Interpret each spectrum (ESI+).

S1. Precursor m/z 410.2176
297.1490=0.36 (C19H21O3+)
297.1856=0.53 (C20H25O2+)
315.1596=0.46 (C19H23O4+ loss of C2H9NO3)
329.1754=0.58 (C20H25O4+ loss of CH7NO3)
343.1544=0.36 (C20H23O5+ loss of CH9NO2)
347.1863=0.50 (C20H27O5+ loss of CH5NO2)
357.1699=0.46 (C21H25O5+ loss of 2 H2O + NH3)
361.1653=0.47 (C20H25O6+ loss of CH7NO)
375.1809=1.00 (C21H27O6+ loss of H2O + NH3)
393.1919=0.85 (C21H29O7+ loss of NH3)
ID: Ion C21H32NO7+, likely [M+NH4]+ of C21H28O7; structure open. RT 7.8 min.

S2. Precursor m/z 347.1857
81.0701=0.29 (C6H9+)
107.0857=0.30 (C8H11+)
135.0806=0.32 (C9H11O+)
157.1015=0.32 (C12H13+)
269.1539=0.31 (C18H21O2+ loss of C2H6O3)
283.1697=0.41 (C19H23O2+ loss of CH2O2 + H2O)
287.1649=0.29 (C18H23O3+ loss of C2H4O2)
301.1804=0.36 (C19H25O3+ loss of CH2O2)
329.1752=0.66 (C20H25O4+ loss of H2O)
347.1855=1.00 (C20H27O5+ (precursor))
ID: Composition C20H27O5+; not identified further. RT 7.8 min.

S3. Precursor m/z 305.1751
129.0184=0.51 (C5H5O4+)
157.1015=0.27 (C12H13+)
171.1172=0.25 (C13H15+)
199.1485=0.24 (C15H19+)
213.1278=0.33 (C15H17O+ loss of C3H8O3)
227.1433=0.41 (C16H19O+ loss of C2H6O3)
245.1540=0.30 (C16H21O2+ loss of C2H4O2)
259.1698=0.25 (C17H23O2+ loss of CH2O2)
287.1648=1.00 (C18H23O3+ loss of H2O)
305.1754=0.86 (C18H25O4+ (precursor))
ID: Composition C18H25O4+; not identified further. RT 7.8 min.

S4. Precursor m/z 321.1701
119.0858=0.43 (C9H11+)
197.1328=0.60 (C15H17+)
215.1433=0.41 (C15H19O+)
225.1280=0.39 (C16H17O+ loss of C2H8O4)
243.1384=0.64 (C16H19O2+ loss of C2H6O3)
257.1540=0.51 (C17H21O2+ loss of CH2O2 + H2O)
275.1649=0.39 (C17H23O3+ loss of CH2O2)
303.1597=0.76 (C18H23O4+ loss of H2O)
303.1961=0.43
321.1699=1.00 (C18H25O5+ (precursor))
ID: Composition C18H25O5+; not identified further. RT 7.8 min.

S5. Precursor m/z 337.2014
97.0286=0.25 (C5H5O2+)
107.0857=0.17 (C8H11+)
151.0757=0.37 (C9H11O2+)
171.1170=0.16 (C13H15+)
189.1277=0.17 (C13H17O+)
207.1383=0.16 (C13H19O2+)
235.1332=0.87 (C14H19O3+)
319.1540=0.16
319.1902=0.18 (C19H27O4+ loss of H2O)
337.2010=1.00 (C19H29O5+ (precursor))
ID: Composition C19H29O5+; not identified further. RT 7.8 min.

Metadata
Source given for the study: environmental samples
MS platform: Q Exactive
Study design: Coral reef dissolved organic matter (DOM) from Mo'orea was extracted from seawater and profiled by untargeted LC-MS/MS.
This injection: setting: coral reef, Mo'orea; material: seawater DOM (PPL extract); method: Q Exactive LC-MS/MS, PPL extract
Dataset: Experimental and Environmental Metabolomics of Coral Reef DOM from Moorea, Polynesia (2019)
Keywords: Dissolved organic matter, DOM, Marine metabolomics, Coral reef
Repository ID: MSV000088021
